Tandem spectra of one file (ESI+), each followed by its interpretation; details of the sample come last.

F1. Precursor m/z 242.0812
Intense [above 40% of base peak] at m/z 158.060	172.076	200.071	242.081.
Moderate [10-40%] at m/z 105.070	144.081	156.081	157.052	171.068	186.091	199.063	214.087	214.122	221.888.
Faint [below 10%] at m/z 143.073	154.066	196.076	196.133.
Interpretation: Likely formula C14H11NO3 ([M+H]+, ion C14H12NO3+). Estimated probability 0.83. tR 2.7 min.
Assigned peaks: 105.070 = C8H9+ loss of C6H3NO3; 144.081 = C10H10N+ loss of C4H2O3; 154.066 = C11H8N+ loss of C3H4O3; 156.081 = C11H10N+ loss of C3H2O3; 157.052 = C10H7NO+•; 158.060 = C10H8NO+ loss of C4H4O2; 171.068 = C11H9NO+•; 172.076 = C11H10NO+ loss of C3H2O2; 186.091 = C12H12NO+ loss of C2O2; 196.076 = C13H10NO+ loss of CH2O2; 199.063 = C12H9NO2+•; 200.071 = C12H10NO2+ loss of C2H2O; 214.087 = C13H12NO2+ loss of CO; 242.081 = C14H12NO3+ precursor

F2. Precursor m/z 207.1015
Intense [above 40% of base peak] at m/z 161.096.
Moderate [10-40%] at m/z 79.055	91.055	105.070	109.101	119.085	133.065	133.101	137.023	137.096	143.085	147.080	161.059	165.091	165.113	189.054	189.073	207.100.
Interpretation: Ion formula C12H15O3+; adduct and structure open. Estimated probability 1.00. tR 2.7 min.
Assigned peaks: 79.055 = C6H7+ loss of C6H8O3; 91.055 = C7H7+ loss of C5H8O3; 105.070 = C8H9+ loss of C4H6O3; 109.101 = C8H13+ loss of C4H2O3; 119.085 = C9H11+ loss of C3H4O3; 133.065 = C9H9O+ loss of C3H6O2; 133.101 = C10H13+ loss of C2H2O3; 137.023 = C7H5O3+ loss of C5H10; 137.096 = C9H13O+ loss of C3H2O2; 143.085 = C11H11+ loss of CH2O2 + H2O; 147.080 = C10H11O+ loss of C2H4O2; 161.059 = C10H9O2+ loss of C2H6O; 161.096 = C11H13O+ loss of CH2O2; 165.091 = C10H13O2+ loss of C2H2O; 207.100 = C12H15O3+ precursor

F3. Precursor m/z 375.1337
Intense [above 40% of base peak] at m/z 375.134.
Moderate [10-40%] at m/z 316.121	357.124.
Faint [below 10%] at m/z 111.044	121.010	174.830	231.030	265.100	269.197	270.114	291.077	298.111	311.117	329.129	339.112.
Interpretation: Best ion formula, uncertain: C22H19N2O4+. Estimated probability 0.83. tR 2.8 min.
Assigned peaks: 111.044 = C6H7O2+; 270.114 = C16H16NO3+ loss of C6H3NO; 291.077 = C17H11N2O3+ loss of C5H8O; 298.111 = C20H14N2O+•; 316.121 = C20H16N2O2+•; 329.129 = C21H17N2O2+ loss of CH2O2; 357.124 = C22H17N2O3+ loss of H2O; 375.134 = C22H19N2O4+ precursor

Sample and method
The study covers: Botrytis cinerea, Bacillus subtilis
Instrument: Q Exactive HF
Study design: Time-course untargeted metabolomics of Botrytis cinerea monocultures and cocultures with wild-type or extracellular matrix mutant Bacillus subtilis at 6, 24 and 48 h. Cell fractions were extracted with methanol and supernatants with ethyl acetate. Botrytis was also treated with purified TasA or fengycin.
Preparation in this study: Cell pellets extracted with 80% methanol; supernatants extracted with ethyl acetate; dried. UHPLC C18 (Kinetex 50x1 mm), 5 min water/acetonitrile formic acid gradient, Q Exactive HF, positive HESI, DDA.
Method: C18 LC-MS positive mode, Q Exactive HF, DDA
Study: Botrytis-Bacillus - Interaction
